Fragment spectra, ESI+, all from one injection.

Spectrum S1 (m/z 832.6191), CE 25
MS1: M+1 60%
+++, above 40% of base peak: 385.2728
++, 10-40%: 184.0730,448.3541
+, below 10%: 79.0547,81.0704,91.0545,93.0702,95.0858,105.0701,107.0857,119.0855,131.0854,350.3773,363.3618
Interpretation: Ion formula C49H87NO7P+; adduct and structure open. Class: Glycerophospholipids. (p = 0.97). Retention 751 s.
Peak assignments: m/z 79.0547 C6H7+; m/z 81.0704 C6H9+; m/z 91.0545 C7H7+; m/z 93.0702 C7H9+; m/z 95.0858 C7H11+; m/z 105.0701 C8H9+; m/z 107.0857 C8H11+; m/z 119.0855 C9H11+; m/z 131.0854 C10H11+; m/z 184.0730 C5H15NO4P+; m/z 350.3773 C24H48N+; m/z 363.3618 C25H47O+; m/z 448.3541 C24H51NO4P+

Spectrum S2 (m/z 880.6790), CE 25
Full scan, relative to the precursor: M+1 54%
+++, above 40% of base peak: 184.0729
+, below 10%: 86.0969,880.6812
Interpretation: Likely formula C51H94NO8P ([M+H]+, ion C51H95NO8P+). Class: Glycerophospholipids. (p = 1.00). Retention 752 s.
Peak assignments: m/z 86.0969 C5H12N+; m/z 184.0729 C5H15NO4P+; m/z 880.6812 precursor

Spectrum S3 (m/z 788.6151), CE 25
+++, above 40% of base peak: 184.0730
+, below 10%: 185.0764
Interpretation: Lipid PC 36:1 (C44H86NO8P, [M+H]+); chains and positions are not fixed. (p = 0.95). Retention 752 s.
Peak assignments: m/z 184.0730 C5H15NO4P+

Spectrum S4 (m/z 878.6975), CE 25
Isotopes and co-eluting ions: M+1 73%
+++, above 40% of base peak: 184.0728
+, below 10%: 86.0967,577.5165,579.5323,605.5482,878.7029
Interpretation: [M+H]+ of PC O-44:5, C52H96NO7P (rule-based lipid annotation). Only the total of carbons and double bonds is known. Retention 753 s.
Peak assignments: m/z 86.0967 C5H12N+; m/z 184.0728 C5H15NO4P+; m/z 878.7029 precursor

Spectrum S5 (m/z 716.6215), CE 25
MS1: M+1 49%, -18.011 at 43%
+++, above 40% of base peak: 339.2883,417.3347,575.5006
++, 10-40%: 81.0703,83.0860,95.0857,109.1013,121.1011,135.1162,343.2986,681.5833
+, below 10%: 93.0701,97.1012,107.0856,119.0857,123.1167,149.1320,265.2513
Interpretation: DG 18:1_24:4, C45H78O5, [M+NH4]+; diacylglycerol by its class-specific fragments. Retention 755 s.
Peak assignments: m/z 81.0703 C6H9+; m/z 83.0860 C6H11+; m/z 93.0701 C7H9+; m/z 95.0857 C7H11+; m/z 97.1012 C7H13+; m/z 107.0856 C8H11+; m/z 109.1013 C8H13+; m/z 119.0857 C9H11+; m/z 121.1011 C9H13+; m/z 123.1167 C9H15+; m/z 135.1162 C10H15+; m/z 149.1320 C11H17+; m/z 343.2986 C24H39O+; m/z 681.5833 C45H77O4+ loss of H2O + NH3

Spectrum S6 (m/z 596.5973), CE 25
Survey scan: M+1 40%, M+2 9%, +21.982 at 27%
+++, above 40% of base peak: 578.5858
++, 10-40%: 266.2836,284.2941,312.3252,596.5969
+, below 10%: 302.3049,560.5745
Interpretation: C38H77NO3, seen as [M+H]+: Cer 38:0;O2. Only the total of carbons and double bonds is known. Class: ceramide. Retention 758 s.
Peak assignments: m/z 266.2836 C18H36N+; m/z 284.2941 C18H38NO+; m/z 302.3049 C18H40NO2+; m/z 312.3252 C20H42NO+; m/z 578.5858 C38H76NO2+ loss of H2O; m/z 596.5969 precursor

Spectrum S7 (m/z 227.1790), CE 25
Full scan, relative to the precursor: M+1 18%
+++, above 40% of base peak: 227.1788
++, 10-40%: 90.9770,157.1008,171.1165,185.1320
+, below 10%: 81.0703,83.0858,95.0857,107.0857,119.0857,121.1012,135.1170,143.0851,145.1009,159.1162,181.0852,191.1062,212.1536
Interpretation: Ion formula C17H23+; adduct and structure open. (p = 1.00). Retention 760 s.
Candidates for C17H24O [M+H-H2O]+, with the chance of each: 0.26 1,1,4a,6-tetramethyl-3,4,9,9a-tetrahydro-2H-fluoren-9-ol, Cc1ccc2c(c1)C1(C)CCCC(C)(C)C1C2O; 0.08 1,4a,7-trimethyl-2,3,4,9,10,10a-hexahydrophenanthren-1-ol, Cc1ccc2c(c1)CCC1C(C)(O)CCCC21C; 0.04 1,4a,6-trimethyl-2,3,4,9,10,10a-hexahydrophenanthren-1-ol, Cc1ccc2c(c1)C1(C)CCCC(C)(O)C1CC2; 0.03 1,1,4a,9-tetramethyl-2,3,4,9a-tetrahydrofluoren-9-ol, CC1(C)CCCC2(C)c3ccccc3C(C)(O)C12; 0.59 none of these
Peak assignments: m/z 81.0703 C6H9+; m/z 83.0858 C6H11+; m/z 95.0857 C7H11+; m/z 107.0857 C8H11+; m/z 119.0857 C9H11+; m/z 121.1012 C9H13+; m/z 135.1170 C10H15+ loss of C7H8; m/z 143.0851 C11H11+ loss of C6H12; m/z 145.1009 C11H13+ loss of C6H10; m/z 157.1008 C12H13+ loss of C5H10; m/z 159.1162 C12H15+ loss of C5H8; m/z 171.1165 C13H15+ loss of C4H8; m/z 185.1320 C14H17+ loss of C3H6; m/z 227.1788 precursor

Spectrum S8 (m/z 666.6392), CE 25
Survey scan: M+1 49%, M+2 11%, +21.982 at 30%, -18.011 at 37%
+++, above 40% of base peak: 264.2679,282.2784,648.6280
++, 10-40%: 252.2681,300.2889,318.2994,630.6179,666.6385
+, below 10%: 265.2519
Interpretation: Ion formula C42H84NO4+; adduct and structure open. Class: Sphingolipids. (p = 1.00). Retention 760 s.
Peak assignments: m/z 252.2681 C17H34N+; m/z 264.2679 C18H34N+; m/z 265.2519 C18H33O+; m/z 282.2784 C18H36NO+; m/z 300.2889 C18H38NO2+; m/z 318.2994 C18H40NO3+; m/z 630.6179 C42H80NO2+ loss of 2 H2O; m/z 648.6280 C42H82NO3+ loss of H2O; m/z 666.6385 precursor

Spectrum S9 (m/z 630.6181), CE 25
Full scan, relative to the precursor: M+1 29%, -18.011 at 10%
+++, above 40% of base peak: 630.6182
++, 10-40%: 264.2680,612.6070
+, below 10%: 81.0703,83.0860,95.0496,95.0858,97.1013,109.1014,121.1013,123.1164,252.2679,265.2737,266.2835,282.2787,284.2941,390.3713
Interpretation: Ion formula C42H80NO2+; adduct and structure open. Class: Sphingolipids. (p = 0.99). Retention 761 s.
Peak assignments: m/z 81.0703 C6H9+; m/z 83.0860 C6H11+; m/z 95.0496 C6H7O+; m/z 95.0858 C7H11+; m/z 97.1013 C7H13+; m/z 109.1014 C8H13+; m/z 121.1013 C9H13+; m/z 123.1164 C9H15+; m/z 252.2679 C17H34N+; m/z 264.2680 C18H34N+; m/z 266.2835 C18H36N+; m/z 282.2787 C18H36NO+; m/z 284.2941 C18H38NO+; m/z 612.6070 C42H78NO+ loss of H2O; m/z 630.6182 precursor

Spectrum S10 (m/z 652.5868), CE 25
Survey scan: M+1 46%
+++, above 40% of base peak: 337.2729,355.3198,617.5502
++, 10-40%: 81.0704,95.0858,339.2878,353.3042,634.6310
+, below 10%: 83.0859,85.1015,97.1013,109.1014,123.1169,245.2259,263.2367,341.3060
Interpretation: Head-group and chain ions give diacylglycerol: DG 18:2_19:0, C40H74O5, [M+NH4]+. Chain lengths come from the fragments; sn-positions and double-bond positions are open. Retention 762 s.
Peak assignments: m/z 81.0704 C6H9+; m/z 83.0859 C6H11+; m/z 85.1015 C6H13+; m/z 95.0858 C7H11+; m/z 97.1013 C7H13+; m/z 109.1014 C8H13+; m/z 123.1169 C9H15+; m/z 245.2259 C18H29+; m/z 263.2367 C18H31O+; m/z 337.2729 C21H37O3+; m/z 341.3060 C21H41O3+; m/z 353.3042 C22H41O3+; m/z 355.3198 C22H43O3+; m/z 617.5502 C40H73O4+ loss of H2O + NH3

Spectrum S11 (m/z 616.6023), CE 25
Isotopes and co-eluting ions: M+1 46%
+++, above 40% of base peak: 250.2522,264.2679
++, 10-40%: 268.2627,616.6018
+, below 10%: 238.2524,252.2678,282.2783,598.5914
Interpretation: Ion formula C41H78NO2+; adduct and structure open. Class: Sphingolipids. (p = 0.99). Retention 763 s.
Peak assignments: m/z 238.2524 C16H32N+; m/z 250.2522 C17H32N+; m/z 264.2679 C18H34N+; m/z 598.5914 C41H76NO+ loss of H2O; m/z 616.6018 precursor

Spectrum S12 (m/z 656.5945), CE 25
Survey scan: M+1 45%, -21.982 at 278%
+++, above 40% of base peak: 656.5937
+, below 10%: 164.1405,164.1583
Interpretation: Lipid Cer 41:2;O2 (C41H79NO3, [M+Na]+); chains and positions are not fixed. Another ion of the same compound would help confirm this. (p = 0.92). Retention 764 s.
Peak assignments: m/z 164.1405 C9H19NNa+; m/z 656.5937 precursor

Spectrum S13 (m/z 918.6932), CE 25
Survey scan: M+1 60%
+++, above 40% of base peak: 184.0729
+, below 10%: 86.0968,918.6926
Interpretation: Likely formula C54H96NO8P ([M+H]+, ion C54H97NO8P+). Class: Glycerophospholipids. (p = 1.00). Retention 765 s.
Peak assignments: m/z 86.0968 C5H12N+; m/z 184.0729 C5H15NO4P+; m/z 918.6926 precursor

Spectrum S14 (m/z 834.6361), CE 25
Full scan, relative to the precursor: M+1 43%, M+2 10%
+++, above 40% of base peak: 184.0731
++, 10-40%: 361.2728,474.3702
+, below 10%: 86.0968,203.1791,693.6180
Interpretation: Ion formula C49H89NO7P+; adduct and structure open. Class: Glycerophospholipids. (p = 0.93). Retention 766 s.
Peak assignments: m/z 86.0968 C5H12N+; m/z 184.0731 C5H15NO4P+; m/z 203.1791 C15H23+; m/z 361.2728 C23H37O3+; m/z 474.3702 C26H53NO4P+

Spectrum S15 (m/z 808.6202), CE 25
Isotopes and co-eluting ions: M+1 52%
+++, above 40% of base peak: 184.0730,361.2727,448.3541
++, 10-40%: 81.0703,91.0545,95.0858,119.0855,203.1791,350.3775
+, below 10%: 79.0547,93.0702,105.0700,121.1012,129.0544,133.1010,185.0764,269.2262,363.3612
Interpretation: Ion formula C47H87NO7P+; adduct and structure open. Class: Glycerophospholipids. (p = 0.93). Retention 770 s.
Peak assignments: m/z 79.0547 C6H7+; m/z 81.0703 C6H9+; m/z 91.0545 C7H7+; m/z 93.0702 C7H9+; m/z 95.0858 C7H11+; m/z 105.0700 C8H9+; m/z 119.0855 C9H11+; m/z 121.1012 C9H13+; m/z 129.0544 C6H9O3+; m/z 133.1010 C10H13+; m/z 184.0730 C5H15NO4P+; m/z 203.1791 C15H23+; m/z 269.2262 C20H29+; m/z 350.3775 C24H48N+; m/z 361.2727 C23H37O3+; m/z 363.3612 C25H47O+; m/z 448.3541 C24H51NO4P+

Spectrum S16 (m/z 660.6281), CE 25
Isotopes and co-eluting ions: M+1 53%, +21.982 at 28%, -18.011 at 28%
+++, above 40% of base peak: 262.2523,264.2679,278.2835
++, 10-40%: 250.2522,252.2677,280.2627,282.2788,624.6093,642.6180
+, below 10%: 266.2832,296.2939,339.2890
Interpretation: Cer 43:3;O2, C43H81NO3, [M+H]+; ceramide by its class-specific fragments. Retention 771 s.
Peak assignments: m/z 250.2522 C17H32N+; m/z 262.2523 C18H32N+; m/z 264.2679 C18H34N+; m/z 278.2835 C19H36N+; m/z 280.2627 C18H34NO+; m/z 282.2788 C18H36NO+; m/z 339.2890 C21H39O3+; m/z 624.6093 C43H78NO+ loss of 2 H2O; m/z 642.6180 C43H80NO2+ loss of H2O

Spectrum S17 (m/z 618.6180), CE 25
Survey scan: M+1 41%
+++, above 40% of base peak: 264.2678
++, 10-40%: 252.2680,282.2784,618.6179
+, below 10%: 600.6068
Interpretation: Ion formula C41H80NO2+; adduct and structure open. Class: Sphingolipids. (p = 1.00). Retention 771 s.
Peak assignments: m/z 252.2680 C17H34N+; m/z 264.2678 C18H34N+; m/z 282.2784 C18H36NO+; m/z 600.6068 C41H78NO+ loss of H2O; m/z 618.6179 precursor

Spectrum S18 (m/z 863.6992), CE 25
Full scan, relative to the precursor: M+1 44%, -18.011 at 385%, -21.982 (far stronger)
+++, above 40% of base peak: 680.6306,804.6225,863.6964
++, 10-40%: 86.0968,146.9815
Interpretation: Likely formula C49H97N2O6P ([M+Na]+, ion C49H97N2NaO6P+). Class: Sphingolipids. (p = 0.98). Retention 774 s.
Peak assignments: m/z 86.0968 C5H12N+; m/z 146.9815 C2H5NaO4P+; m/z 680.6306 C44H83NNaO2+; m/z 804.6225 C46H88NNaO6P+ loss of C3H9N; m/z 863.6964 precursor

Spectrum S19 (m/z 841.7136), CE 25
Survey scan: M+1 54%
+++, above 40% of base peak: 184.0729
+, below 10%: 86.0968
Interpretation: Lipid SM 44:2;O2 (C49H97N2O6P, [M+H]+); chains and positions are not fixed. (p = 0.97). Retention 775 s.
Peak assignments: m/z 86.0968 C5H12N+; m/z 184.0729 C5H15NO4P+

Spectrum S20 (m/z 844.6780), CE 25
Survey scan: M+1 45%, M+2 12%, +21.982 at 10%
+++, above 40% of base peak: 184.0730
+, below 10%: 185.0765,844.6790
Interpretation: Level 3: PC 40:1 | C48H94NO8P | [M+H]+. Sum composition; the individual chains are not resolved. Retention 776 s.
Peak assignments: m/z 184.0730 C5H15NO4P+; m/z 844.6790 precursor

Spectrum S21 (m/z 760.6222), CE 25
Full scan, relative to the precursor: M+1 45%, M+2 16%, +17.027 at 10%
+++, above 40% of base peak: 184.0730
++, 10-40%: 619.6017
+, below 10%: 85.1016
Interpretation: Ion formula C43H87NO7P+; adduct and structure open. Class: Glycerophospholipids. (p = 1.00). Retention 776 s.
Peak assignments: m/z 85.1016 C6H13+; m/z 184.0730 C5H15NO4P+; m/z 619.6017 C41H79O3+

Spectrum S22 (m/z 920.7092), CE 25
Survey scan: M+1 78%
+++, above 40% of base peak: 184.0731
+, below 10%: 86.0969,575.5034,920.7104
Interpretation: [M+H]+ of PC 46:5, C54H98NO8P (rule-based lipid annotation). Retention 779 s.
Peak assignments: m/z 86.0969 C5H12N+; m/z 184.0731 C5H15NO4P+; m/z 575.5034 C37H67O4+; m/z 920.7104 precursor

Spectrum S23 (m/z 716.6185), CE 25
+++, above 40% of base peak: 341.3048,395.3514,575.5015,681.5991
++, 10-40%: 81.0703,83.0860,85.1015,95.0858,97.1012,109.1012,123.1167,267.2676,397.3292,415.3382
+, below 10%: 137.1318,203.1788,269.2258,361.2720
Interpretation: Likely formula C45H78O5 ([M+NH4]+, ion C45H82NO5+). Class: Glycerolipids. (p = 0.93). Retention 780 s.
Peak assignments: m/z 81.0703 C6H9+; m/z 83.0860 C6H11+; m/z 85.1015 C6H13+; m/z 95.0858 C7H11+; m/z 97.1012 C7H13+; m/z 109.1012 C8H13+; m/z 123.1167 C9H15+; m/z 137.1318 C10H17+; m/z 267.2676 C18H35O+; m/z 269.2258 C20H29+; m/z 341.3048 C21H41O3+; m/z 395.3514 C25H47O3+

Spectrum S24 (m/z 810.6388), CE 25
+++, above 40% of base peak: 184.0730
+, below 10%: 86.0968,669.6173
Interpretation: Ion formula C47H89NO7P+; adduct and structure open. Class: Glycerophospholipids. (p = 0.94). Retention 783 s.
Peak assignments: m/z 86.0968 C5H12N+; m/z 184.0730 C5H15NO4P+; m/z 669.6173 C45H81O3+

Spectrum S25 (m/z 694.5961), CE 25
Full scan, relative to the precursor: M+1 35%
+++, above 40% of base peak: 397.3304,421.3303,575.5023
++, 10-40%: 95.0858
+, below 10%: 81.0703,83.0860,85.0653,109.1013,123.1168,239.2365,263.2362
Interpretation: Likely formula C42H76O6 ([M+NH4]+, ion C42H80NO6+). Class: Glycerolipids. (p = 0.96). Retention 786 s.
Peak assignments: m/z 81.0703 C6H9+; m/z 83.0860 C6H11+; m/z 85.0653 C5H9O+; m/z 95.0858 C7H11+; m/z 109.1013 C8H13+; m/z 123.1168 C9H15+; m/z 239.2365 C16H31O+; m/z 263.2362 C18H31O+; m/z 397.3304 C24H45O4+; m/z 421.3303 C26H45O4+; m/z 575.5023 C37H67O4+

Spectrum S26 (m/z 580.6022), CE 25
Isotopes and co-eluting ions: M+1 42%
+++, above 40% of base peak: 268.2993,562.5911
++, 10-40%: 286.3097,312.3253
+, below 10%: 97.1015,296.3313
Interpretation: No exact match. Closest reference: Cer 38:0;O2 ([M+H]+ 596.5976), shifted by -15.9949 (-O). Likely C38H77NO2, observed as [M+H]+. Reads as one oxygen fewer (a deoxy form). The formula is firmer than the structure. Retention 790 s.
Peak assignments: m/z 97.1015 C7H13+; m/z 268.2993 C18H38N+; m/z 286.3097 C18H40NO+; m/z 296.3313 C20H42N+; m/z 312.3253 C20H42NO+; m/z 562.5911 C38H76NO+ loss of H2O

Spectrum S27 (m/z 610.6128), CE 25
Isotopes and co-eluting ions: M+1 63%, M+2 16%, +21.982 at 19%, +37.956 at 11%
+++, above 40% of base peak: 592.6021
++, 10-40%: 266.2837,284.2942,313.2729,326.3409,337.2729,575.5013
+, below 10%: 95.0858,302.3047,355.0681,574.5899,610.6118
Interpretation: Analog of Cer 42:0;O2; mass difference -42.0470, -C3H6. That gives C39H79NO3 ([M+H]+). Most simply C3H6 fewer (shorter chain), position undetermined. The formula is firmer than the structure. Retention 790 s.
Peak assignments: m/z 95.0858 C7H11+; m/z 266.2837 C18H36N+; m/z 284.2942 C18H38NO+; m/z 302.3047 C18H40NO2+; m/z 326.3409 C21H44NO+; m/z 592.6021 C39H78NO2+ loss of H2O; m/z 610.6118 precursor

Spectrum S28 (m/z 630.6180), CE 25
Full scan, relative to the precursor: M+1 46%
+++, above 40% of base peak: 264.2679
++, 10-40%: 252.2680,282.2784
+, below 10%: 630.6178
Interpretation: Ion formula C42H80NO2+; adduct and structure open. Class: Sphingolipids. (p = 1.00). Retention 792 s.
Peak assignments: m/z 252.2680 C17H34N+; m/z 264.2679 C18H34N+; m/z 282.2784 C18H36NO+; m/z 630.6178 precursor

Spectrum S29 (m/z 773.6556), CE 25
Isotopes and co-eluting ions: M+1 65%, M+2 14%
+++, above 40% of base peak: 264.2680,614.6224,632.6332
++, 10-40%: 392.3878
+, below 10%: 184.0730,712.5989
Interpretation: Ion formula C44H90N2O6P+; adduct and structure open. Class: Organic phosphoric acids and derivatives. (p = 1.00). Retention 793 s.
Peak assignments: m/z 184.0730 C5H15NO4P+; m/z 264.2680 C18H34N+; m/z 392.3878 C26H50NO+; m/z 614.6224 C42H80NO+; m/z 632.6332 C42H82NO2+; m/z 712.5989 C42H83NO5P+ loss of C2H7NO

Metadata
Sample origin: Mus musculus
Mass spectrometer: Thermo Q Exactive Plus Orbitrap
Study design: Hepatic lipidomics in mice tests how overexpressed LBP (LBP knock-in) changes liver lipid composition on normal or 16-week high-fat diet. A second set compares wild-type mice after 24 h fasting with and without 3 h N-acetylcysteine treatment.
Treatment: 24 h fasting then N-acetylcysteine
Material: liver
Genotype: wild type
Time: 3 h NAC
Method: positive mode, reversed phase C18
Title: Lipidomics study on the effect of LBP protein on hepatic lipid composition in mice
